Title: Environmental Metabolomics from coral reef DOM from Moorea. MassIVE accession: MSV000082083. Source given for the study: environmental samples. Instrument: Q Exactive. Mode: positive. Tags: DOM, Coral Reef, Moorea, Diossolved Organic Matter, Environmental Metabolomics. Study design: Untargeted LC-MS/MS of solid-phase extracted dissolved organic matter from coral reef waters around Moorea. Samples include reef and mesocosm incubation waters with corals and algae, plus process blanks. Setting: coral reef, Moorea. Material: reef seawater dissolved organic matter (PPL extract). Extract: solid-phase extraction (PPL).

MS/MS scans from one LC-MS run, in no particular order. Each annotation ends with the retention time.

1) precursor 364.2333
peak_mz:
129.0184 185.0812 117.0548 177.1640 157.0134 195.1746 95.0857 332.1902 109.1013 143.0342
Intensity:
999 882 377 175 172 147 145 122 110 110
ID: C17H34NO7+; most likely C17H30O7 as [M+NH4]+. No structure assigned. RT = 9.76 min.
Peak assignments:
  m/z 95.0857 C7H11+
  m/z 109.1013 C8H13+
  m/z 117.0548 C5H9O3+
  m/z 129.0184 C5H5O4+
  m/z 143.0342 C6H7O4+
  m/z 157.0134 C6H5O5+
  m/z 177.1640 C13H21+
  m/z 185.0812 C9H13O4+
  m/z 195.1746 C13H23O+

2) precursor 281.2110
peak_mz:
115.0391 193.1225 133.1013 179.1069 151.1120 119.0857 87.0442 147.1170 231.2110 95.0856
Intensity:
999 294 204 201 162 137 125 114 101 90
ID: Composition C17H29O3+; not identified further. RT = 10.27 min.
Peak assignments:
  m/z 87.0442 C4H7O2+
  m/z 95.0856 C7H11+
  m/z 115.0391 C5H7O3+
  m/z 119.0857 C9H11+
  m/z 133.1013 C10H13+
  m/z 147.1170 C11H15+
  m/z 151.1120 C10H15O+
  m/z 179.1069 C11H15O2+
  m/z 193.1225 C12H17O2+ (loss of C5H12O)

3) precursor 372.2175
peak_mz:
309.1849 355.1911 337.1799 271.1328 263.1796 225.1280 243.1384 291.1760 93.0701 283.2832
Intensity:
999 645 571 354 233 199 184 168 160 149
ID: Composition C22H30NO4+; not identified further. RT = 10.05 min.
Peak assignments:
  m/z 93.0701 C7H9+
  m/z 225.1280 C16H17O+
  m/z 243.1384 C16H19O2+
  m/z 263.1796 C20H23+
  m/z 271.1328 C17H19O3+
  m/z 309.1849 C21H25O2+ (loss of CH5NO2)
  m/z 337.1799 C22H25O3+ (loss of H2O + NH3)
  m/z 355.1911 C22H27O4+ (loss of NH3)

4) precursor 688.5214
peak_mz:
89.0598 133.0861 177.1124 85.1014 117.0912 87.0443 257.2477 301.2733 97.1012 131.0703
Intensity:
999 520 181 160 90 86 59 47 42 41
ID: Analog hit: Polidocanol | CCCCCCCCCCCCOCCOCCOCCOCCOCCOCCOCCOCCOCCO | [M+NH4]+ | delta +88.0524 | +C4H8O2. Likely C34H70O12, observed as [M+NH4]+. The formula is firmer than the structure. RT = 10.79 min.
Peak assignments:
  m/z 85.1014 C6H13+
  m/z 87.0443 C4H7O2+
  m/z 89.0598 C4H9O2+
  m/z 97.1012 C7H13+
  m/z 117.0912 C6H13O2+
  m/z 131.0703 C6H11O3+
  m/z 133.0861 C6H13O3+
  m/z 177.1124 C8H17O4+
  m/z 257.2477 C16H33O2+
  m/z 301.2733 C18H37O3+

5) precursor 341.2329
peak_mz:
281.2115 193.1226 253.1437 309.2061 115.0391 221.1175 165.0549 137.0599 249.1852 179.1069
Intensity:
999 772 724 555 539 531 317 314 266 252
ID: C19H33O5+; most likely C19H32O5 as [M+H]+. No structure assigned. RT = 10.57 min.
Peak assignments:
  m/z 115.0391 C5H7O3+
  m/z 137.0599 C8H9O2+
  m/z 165.0549 C9H9O3+
  m/z 179.1069 C11H15O2+
  m/z 193.1226 C12H17O2+
  m/z 249.1852 C16H25O2+ (loss of C3H8O3)
  m/z 253.1437 C14H21O4+ (loss of C5H12O)
  m/z 281.2115 C17H29O3+ (loss of C2H4O2)
  m/z 309.2061 C18H29O4+ (loss of CH4O)

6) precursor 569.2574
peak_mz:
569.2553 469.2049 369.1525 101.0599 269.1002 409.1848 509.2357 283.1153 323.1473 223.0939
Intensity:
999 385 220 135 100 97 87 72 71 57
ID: C26H42NaO12+; most likely C26H42O12 as [M+Na]+. No structure assigned. RT = 10.01 min.
Peak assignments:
  m/z 101.0599 C5H9O2+
  m/z 223.0939 C10H16NaO4+
  m/z 269.1002 C11H18NaO6+
  m/z 283.1153 C12H20NaO6+
  m/z 323.1473 C15H24NaO6+
  m/z 369.1525 C16H26NaO8+
  m/z 409.1848 C19H30NaO8+
  m/z 469.2049 C21H34NaO10+
  m/z 509.2357 C24H38NaO10+ (loss of C2H4O2)
  m/z 569.2553 precursor

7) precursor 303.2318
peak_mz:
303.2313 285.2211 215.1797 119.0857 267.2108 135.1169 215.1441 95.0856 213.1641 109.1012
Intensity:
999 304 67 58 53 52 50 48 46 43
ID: Composition C20H31O2+; not identified further. RT = 10.52 min.
Peak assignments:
  m/z 95.0856 C7H11+
  m/z 109.1012 C8H13+
  m/z 119.0857 C9H11+
  m/z 135.1169 C10H15+
  m/z 213.1641 C16H21+ (loss of C4H10O2)
  m/z 215.1441 C15H19O+ (loss of C5H12O)
  m/z 215.1797 C16H23+ (loss of C4H8O2)
  m/z 267.2108 C20H27+ (loss of 2 H2O)
  m/z 285.2211 C20H29O+ (loss of H2O)
  m/z 303.2313 precursor
Candidates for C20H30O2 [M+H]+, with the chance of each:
  Norethandrolone, CCC1(O)CCC2C3CCC4=CC(=O)CCC4C3CCC21C: 0.12
  none of these: 0.88

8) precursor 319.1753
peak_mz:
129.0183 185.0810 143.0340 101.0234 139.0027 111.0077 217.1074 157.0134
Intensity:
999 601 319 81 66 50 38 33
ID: C15H27O7+; most likely C15H26O7 as [M+H]+. No structure assigned. Likely class: Carboxylic acids and derivatives. RT = 9.74 min.
Peak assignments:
  m/z 101.0234 C4H5O3+
  m/z 111.0077 C5H3O3+
  m/z 129.0183 C5H5O4+
  m/z 143.0340 C6H7O4+
  m/z 185.0810 C9H13O4+
Candidates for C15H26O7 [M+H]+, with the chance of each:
  CCCCOC(=O)CC(O)(CC(=O)OCCCC)C(=O)OC (in silico): 0.12
  CCCCOC(=O)CC(O)(CC(=O)OC)C(=O)OCCCC (in silico): 0.07
  CCCCOC(CC(=O)OC)(CC(=O)OCCC)C(=O)OC: 0.03
  none of these: 0.78

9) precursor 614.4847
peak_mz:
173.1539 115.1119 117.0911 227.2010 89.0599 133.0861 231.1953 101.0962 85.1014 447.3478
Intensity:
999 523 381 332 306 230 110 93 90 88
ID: C31H68NO10+; most likely C31H64O10 as [M+NH4]+. No structure assigned. Likely class: Organooxygen compounds. RT = 10.75 min.
Peak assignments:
  m/z 85.1014 C6H13+
  m/z 89.0599 C4H9O2+
  m/z 101.0962 C6H13O+
  m/z 115.1119 C7H15O+
  m/z 117.0911 C6H13O2+
  m/z 133.0861 C6H13O3+
  m/z 173.1539 C10H21O2+
  m/z 227.2010 C14H27O2+
  m/z 231.1953 C13H27O3+
Candidates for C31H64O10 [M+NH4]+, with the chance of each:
  CCCCOCC(C)OCC(C)OCC(C)OCC(C)OCC(C)OCC(C)OCC(C)OCC(C)OCC(C)O: 0.43
  CCCCOC(C)COC(C)COC(C)COC(C)COC(C)COC(C)COC(C)COC(C)COC(C)CO: 0.14
  none of these: 0.43

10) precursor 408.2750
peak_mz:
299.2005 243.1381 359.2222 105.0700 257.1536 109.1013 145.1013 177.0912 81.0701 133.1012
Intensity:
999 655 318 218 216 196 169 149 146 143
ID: C23H38NO5+; most likely C23H34O5 as [M+NH4]+. No structure assigned. RT = 10.44 min.
Peak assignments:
  m/z 81.0701 C6H9+
  m/z 105.0700 C8H9+
  m/z 109.1013 C8H13+
  m/z 133.1012 C10H13+
  m/z 145.1013 C11H13+
  m/z 177.0912 C11H13O2+
  m/z 299.2005 C20H27O2+
  m/z 359.2222 C22H31O4+ (loss of CH7NO)

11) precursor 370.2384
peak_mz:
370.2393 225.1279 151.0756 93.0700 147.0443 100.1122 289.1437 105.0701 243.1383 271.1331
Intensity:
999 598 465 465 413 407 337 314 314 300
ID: Composition C23H32NO3+; not identified further. RT = 9.93 min.
Peak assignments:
  m/z 93.0700 C7H9+
  m/z 100.1122 C6H14N+
  m/z 105.0701 C8H9+
  m/z 147.0443 C9H7O2+
  m/z 151.0756 C9H11O2+
  m/z 225.1279 C16H17O+
  m/z 243.1383 C16H19O2+
  m/z 271.1331 C17H19O3+ (loss of C6H13N)
  m/z 370.2393 precursor

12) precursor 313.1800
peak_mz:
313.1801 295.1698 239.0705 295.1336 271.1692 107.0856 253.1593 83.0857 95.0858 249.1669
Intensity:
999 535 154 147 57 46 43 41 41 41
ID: Composition C20H25O3+; not identified further. RT = 9.87 min.
Peak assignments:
  m/z 83.0857 C6H11+
  m/z 95.0858 C7H11+
  m/z 107.0856 C8H11+
  m/z 253.1593 C18H21O+ (loss of C2H4O2)
  m/z 271.1692 C18H23O2+ (loss of C2H2O)
  m/z 295.1698 C20H23O2+ (loss of H2O)
  m/z 313.1801 precursor

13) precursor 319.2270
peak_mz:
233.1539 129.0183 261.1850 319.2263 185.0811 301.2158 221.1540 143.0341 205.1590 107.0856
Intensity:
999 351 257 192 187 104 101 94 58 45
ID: Composition C20H31O3+; not identified further. RT = 9.86 min.
Peak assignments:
  m/z 107.0856 C8H11+
  m/z 205.1590 C14H21O+
  m/z 221.1540 C14H21O2+ (loss of C6H10O)
  m/z 233.1539 C15H21O2+ (loss of C5H10O)
  m/z 261.1850 C17H25O2+ (loss of C3H6O)
  m/z 301.2158 C20H29O2+ (loss of H2O)
  m/z 319.2263 precursor

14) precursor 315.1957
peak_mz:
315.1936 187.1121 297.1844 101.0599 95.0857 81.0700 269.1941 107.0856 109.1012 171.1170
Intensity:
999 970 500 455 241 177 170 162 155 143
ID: Composition C20H27O3+; not identified further. RT = 10.16 min.
Peak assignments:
  m/z 81.0700 C6H9+
  m/z 95.0857 C7H11+
  m/z 101.0599 C5H9O2+
  m/z 107.0856 C8H11+
  m/z 109.1012 C8H13+
  m/z 171.1170 C13H15+
  m/z 187.1121 C13H15O+
  m/z 297.1844 C20H25O2+ (loss of H2O)
  m/z 315.1936 precursor

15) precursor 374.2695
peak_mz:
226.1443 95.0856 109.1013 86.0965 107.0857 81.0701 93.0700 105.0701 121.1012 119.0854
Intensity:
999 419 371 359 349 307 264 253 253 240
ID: C23H36NO3+; most likely C23H35NO3 as [M+H]+. No structure assigned. RT = 10.52 min.
Peak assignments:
  m/z 81.0701 C6H9+
  m/z 86.0965 C5H12N+
  m/z 93.0700 C7H9+
  m/z 95.0856 C7H11+
  m/z 105.0701 C8H9+
  m/z 107.0857 C8H11+
  m/z 109.1013 C8H13+
  m/z 119.0854 C9H11+
  m/z 121.1012 C9H13+
  m/z 226.1443 C12H20NO3+

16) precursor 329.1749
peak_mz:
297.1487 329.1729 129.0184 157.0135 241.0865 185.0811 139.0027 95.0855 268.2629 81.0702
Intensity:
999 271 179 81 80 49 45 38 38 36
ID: Composition C20H25O4+; not identified further. RT = 9.81 min.
Peak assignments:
  m/z 129.0184 C5H5O4+
  m/z 185.0811 C9H13O4+
  m/z 241.0865 C15H13O3+ (loss of C5H12O)
  m/z 297.1487 C19H21O3+ (loss of CH4O)
  m/z 329.1729 precursor

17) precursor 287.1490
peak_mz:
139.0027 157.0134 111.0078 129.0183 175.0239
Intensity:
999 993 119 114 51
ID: C14H23O6+; most likely C14H22O6 as [M+H]+. No structure assigned. Likely class: Carboxylic acids and derivatives. RT = 9.67 min.
Peak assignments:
  m/z 111.0078 C5H3O3+
  m/z 129.0183 C5H5O4+
  m/z 157.0134 C6H5O5+
  m/z 175.0239 C6H7O6+

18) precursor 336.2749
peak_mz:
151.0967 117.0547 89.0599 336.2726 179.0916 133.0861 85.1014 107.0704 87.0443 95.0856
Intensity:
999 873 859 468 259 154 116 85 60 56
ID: C17H38NO5+; most likely C17H34O5 as [M+NH4]+. No structure assigned. RT = 10.81 min.
Peak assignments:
  m/z 85.1014 C6H13+
  m/z 87.0443 C4H7O2+
  m/z 95.0856 C7H11+
  m/z 107.0704 C4H11O3+
  m/z 117.0547 C5H9O3+
  m/z 151.0967 C6H15O4+
  m/z 179.0916 C7H15O5+
  m/z 336.2726 precursor

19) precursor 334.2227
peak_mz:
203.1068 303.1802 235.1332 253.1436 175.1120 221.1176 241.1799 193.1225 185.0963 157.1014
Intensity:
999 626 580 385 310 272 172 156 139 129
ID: C16H32NO6+; most likely C16H28O6 as [M+NH4]+. No structure assigned. RT = 9.71 min.
Peak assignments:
  m/z 157.1014 C12H13+
  m/z 175.1120 C12H15O+
  m/z 203.1068 C13H15O2+
  m/z 221.1176 C13H17O3+
  m/z 235.1332 C14H19O3+ (loss of C2H13NO3)
  m/z 241.1799 C14H25O3+ (loss of C2H7NO3)
  m/z 253.1436 C14H21O4+ (loss of C2H11NO2)
  m/z 303.1802 C15H27O6+ (loss of CH5N)

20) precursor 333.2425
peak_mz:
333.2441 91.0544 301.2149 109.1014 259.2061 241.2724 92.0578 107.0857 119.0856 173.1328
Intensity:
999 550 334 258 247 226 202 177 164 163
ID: Composition C21H33O3+; not identified further. RT = 10.51 min.
Peak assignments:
  m/z 91.0544 C7H7+
  m/z 107.0857 C8H11+
  m/z 109.1014 C8H13+
  m/z 119.0856 C9H11+
  m/z 173.1328 C13H17+
  m/z 259.2061 C18H27O+ (loss of C3H6O2)
  m/z 333.2441 precursor

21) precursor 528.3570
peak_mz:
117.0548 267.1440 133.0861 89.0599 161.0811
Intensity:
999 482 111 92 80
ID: Formula only (level 4): ion C25H54NO8S+; adduct uncertain. RT = 9.90 min.
Peak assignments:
  m/z 89.0599 C4H9O2+
  m/z 117.0548 C5H9O3+
  m/z 133.0861 C6H13O3+
  m/z 161.0811 C7H13O4+
  m/z 267.1440 C11H23O7+

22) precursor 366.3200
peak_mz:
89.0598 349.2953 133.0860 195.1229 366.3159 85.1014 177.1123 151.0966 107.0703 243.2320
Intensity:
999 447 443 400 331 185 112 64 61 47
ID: C19H44NO5+; most likely C19H40O5 as [M+NH4]+. No structure assigned. Likely class: Organooxygen compounds. RT = 10.64 min.
Peak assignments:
  m/z 85.1014 C6H13+
  m/z 107.0703 C4H11O3+
  m/z 151.0966 C6H15O4+
  m/z 195.1229 C8H19O5+
  m/z 349.2953 C19H41O5+ (loss of NH3)
Candidates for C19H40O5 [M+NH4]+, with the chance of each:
  2-[2-[2-(2-undecoxyethoxy)ethoxy]ethoxy]ethanol, CCCCCCCCCCCOCCOCCOCCOCCO: 0.49
  none of these: 0.51

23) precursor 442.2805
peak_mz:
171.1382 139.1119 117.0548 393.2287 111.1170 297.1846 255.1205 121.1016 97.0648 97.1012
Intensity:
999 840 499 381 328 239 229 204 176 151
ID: C23H40NO7+; most likely C23H36O7 as [M+NH4]+. No structure assigned. RT = 10.37 min.
Peak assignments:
  m/z 97.0648 C6H9O+
  m/z 97.1012 C7H13+
  m/z 111.1170 C8H15+
  m/z 117.0548 C5H9O3+
  m/z 121.1016 C9H13+
  m/z 139.1119 C9H15O+
  m/z 171.1382 C10H19O2+
  m/z 297.1846 C20H25O2+
  m/z 393.2287 C22H33O6+ (loss of CH7NO)

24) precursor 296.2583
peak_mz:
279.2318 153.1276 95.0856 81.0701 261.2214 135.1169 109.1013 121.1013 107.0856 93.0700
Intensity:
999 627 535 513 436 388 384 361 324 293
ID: Composition C18H34NO2+; not identified further. RT = 10.28 min.
Peak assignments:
  m/z 81.0701 C6H9+
  m/z 93.0700 C7H9+
  m/z 95.0856 C7H11+
  m/z 107.0856 C8H11+
  m/z 109.1013 C8H13+
  m/z 121.1013 C9H13+
  m/z 135.1169 C10H15+
  m/z 153.1276 C10H17O+
  m/z 261.2214 C18H29O+ (loss of H2O + NH3)
  m/z 279.2318 C18H31O2+ (loss of NH3)

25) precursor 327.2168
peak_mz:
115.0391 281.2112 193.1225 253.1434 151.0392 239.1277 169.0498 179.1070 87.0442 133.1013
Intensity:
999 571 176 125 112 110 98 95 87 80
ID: Composition C18H31O5+; not identified further. RT = 9.68 min.
Peak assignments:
  m/z 87.0442 C4H7O2+
  m/z 115.0391 C5H7O3+
  m/z 133.1013 C10H13+
  m/z 151.0392 C8H7O3+
  m/z 169.0498 C8H9O4+
  m/z 179.1070 C11H15O2+
  m/z 193.1225 C12H17O2+
  m/z 239.1277 C13H19O4+ (loss of C5H12O)
  m/z 253.1434 C14H21O4+ (loss of C4H10O)
  m/z 281.2112 C17H29O3+ (loss of CH2O2)

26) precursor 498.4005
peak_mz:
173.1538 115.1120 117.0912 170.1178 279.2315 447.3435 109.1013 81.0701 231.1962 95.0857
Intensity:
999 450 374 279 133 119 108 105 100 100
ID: Composition C25H56NO8+; not identified further. Likely class: Organooxygen compounds. RT = 10.33 min.
Peak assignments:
  m/z 81.0701 C6H9+
  m/z 95.0857 C7H11+
  m/z 109.1013 C8H13+
  m/z 115.1120 C7H15O+
  m/z 117.0912 C6H13O2+
  m/z 170.1178 C9H16NO2+
  m/z 173.1538 C10H21O2+
  m/z 231.1962 C13H27O3+

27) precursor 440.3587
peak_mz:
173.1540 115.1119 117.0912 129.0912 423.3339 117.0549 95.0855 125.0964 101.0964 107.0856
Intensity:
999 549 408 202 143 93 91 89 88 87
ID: C22H50NO7+; most likely C22H46O7 as [M+NH4]+. No structure assigned. Likely class: Organooxygen compounds. RT = 10.06 min.
Peak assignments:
  m/z 95.0855 C7H11+
  m/z 101.0964 C6H13O+
  m/z 107.0856 C8H11+
  m/z 115.1119 C7H15O+
  m/z 117.0549 C5H9O3+
  m/z 117.0912 C6H13O2+
  m/z 125.0964 C8H13O+
  m/z 129.0912 C7H13O2+
  m/z 173.1540 C10H21O2+
Candidates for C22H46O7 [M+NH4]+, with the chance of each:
  CCCCOCC(C)OCC(C)OCC(C)OCC(C)OCC(C)OCC(C)O: 0.24
  CCCCOC(C)COC(C)COC(C)COC(C)COC(C)COC(C)CO: 0.07
  none of these: 0.69

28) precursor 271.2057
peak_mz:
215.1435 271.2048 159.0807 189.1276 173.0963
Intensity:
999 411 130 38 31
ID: Composition C19H27O+; not identified further. RT = 10.82 min.
Peak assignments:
  m/z 159.0807 C11H11O+
  m/z 215.1435 C15H19O+ (loss of C4H8)
  m/z 271.2048 precursor

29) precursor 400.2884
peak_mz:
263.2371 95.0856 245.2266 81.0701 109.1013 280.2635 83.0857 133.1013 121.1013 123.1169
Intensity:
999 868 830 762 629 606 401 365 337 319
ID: C22H42NO3S+ fits the precursor and fragments; [M+H]+ of C22H41NO3S. Structure not assigned. RT = 10.86 min.
Peak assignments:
  m/z 81.0701 C6H9+
  m/z 83.0857 C6H11+
  m/z 95.0856 C7H11+
  m/z 109.1013 C8H13+
  m/z 121.1013 C9H13+
  m/z 123.1169 C9H15+
  m/z 133.1013 C10H13+
  m/z 245.2266 C18H29+
  m/z 263.2371 C18H31O+
  m/z 280.2635 C18H34NO+

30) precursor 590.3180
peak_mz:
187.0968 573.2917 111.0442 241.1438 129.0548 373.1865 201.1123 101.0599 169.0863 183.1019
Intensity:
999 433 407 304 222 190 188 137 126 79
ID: C28H48NO12+; most likely C28H44O12 as [M+NH4]+. No structure assigned. RT = 10.16 min.
Peak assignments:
  m/z 101.0599 C5H9O2+
  m/z 111.0442 C6H7O2+
  m/z 129.0548 C6H9O3+
  m/z 169.0863 C9H13O3+
  m/z 183.1019 C10H15O3+
  m/z 187.0968 C9H15O4+
  m/z 201.1123 C10H17O4+
  m/z 241.1438 C13H21O4+
  m/z 373.1865 C18H29O8+
  m/z 573.2917 C28H45O12+ (loss of NH3)

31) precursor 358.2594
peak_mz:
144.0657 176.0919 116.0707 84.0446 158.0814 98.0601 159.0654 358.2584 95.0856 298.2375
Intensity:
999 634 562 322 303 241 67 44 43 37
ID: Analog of aminoadipic-acid-C12:0 (CCCCCCCCCCCC(=O)NC(CCCC(=O)O)C(=O)O); mass difference +14.0157, +CH2. That gives C19H35NO5 ([M+H]+). Suggests one more CH2 (methylated form or homolog). RT = 10.53 min.
Peak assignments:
  m/z 84.0446 C4H6NO+
  m/z 95.0856 C7H11+
  m/z 98.0601 C5H8NO+
  m/z 116.0707 C5H10NO2+
  m/z 144.0657 C6H10NO3+
  m/z 158.0814 C7H12NO3+
  m/z 159.0654 C7H11O4+
  m/z 176.0919 C7H14NO4+
  m/z 298.2375 C17H32NO3+ (loss of C2H4O2)
  m/z 358.2584 precursor

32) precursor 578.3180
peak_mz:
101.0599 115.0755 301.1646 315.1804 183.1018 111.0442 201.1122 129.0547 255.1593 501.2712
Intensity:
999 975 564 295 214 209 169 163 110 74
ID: C27H48NO12+; most likely C27H44O12 as [M+NH4]+. No structure assigned. Likely class: Carboxylic acids and derivatives. RT = 10.12 min.
Peak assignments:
  m/z 101.0599 C5H9O2+
  m/z 111.0442 C6H7O2+
  m/z 115.0755 C6H11O2+
  m/z 129.0547 C6H9O3+
  m/z 183.1018 C10H15O3+
  m/z 201.1122 C10H17O4+
  m/z 255.1593 C14H23O4+
  m/z 301.1646 C15H25O6+
  m/z 315.1804 C16H27O6+
  m/z 501.2712 C25H41O10+ (loss of C2H7NO2)

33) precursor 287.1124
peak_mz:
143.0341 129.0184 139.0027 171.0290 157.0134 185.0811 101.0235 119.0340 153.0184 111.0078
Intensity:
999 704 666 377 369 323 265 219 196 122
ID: Composition C13H19O7+; not identified further. Likely class: Carboxylic acids and derivatives. RT = 10.28 min.
Peak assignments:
  m/z 101.0235 C4H5O3+
  m/z 111.0078 C5H3O3+
  m/z 119.0340 C4H7O4+
  m/z 129.0184 C5H5O4+
  m/z 143.0341 C6H7O4+
  m/z 153.0184 C7H5O4+
  m/z 157.0134 C6H5O5+
  m/z 171.0290 C7H7O5+
  m/z 185.0811 C9H13O4+
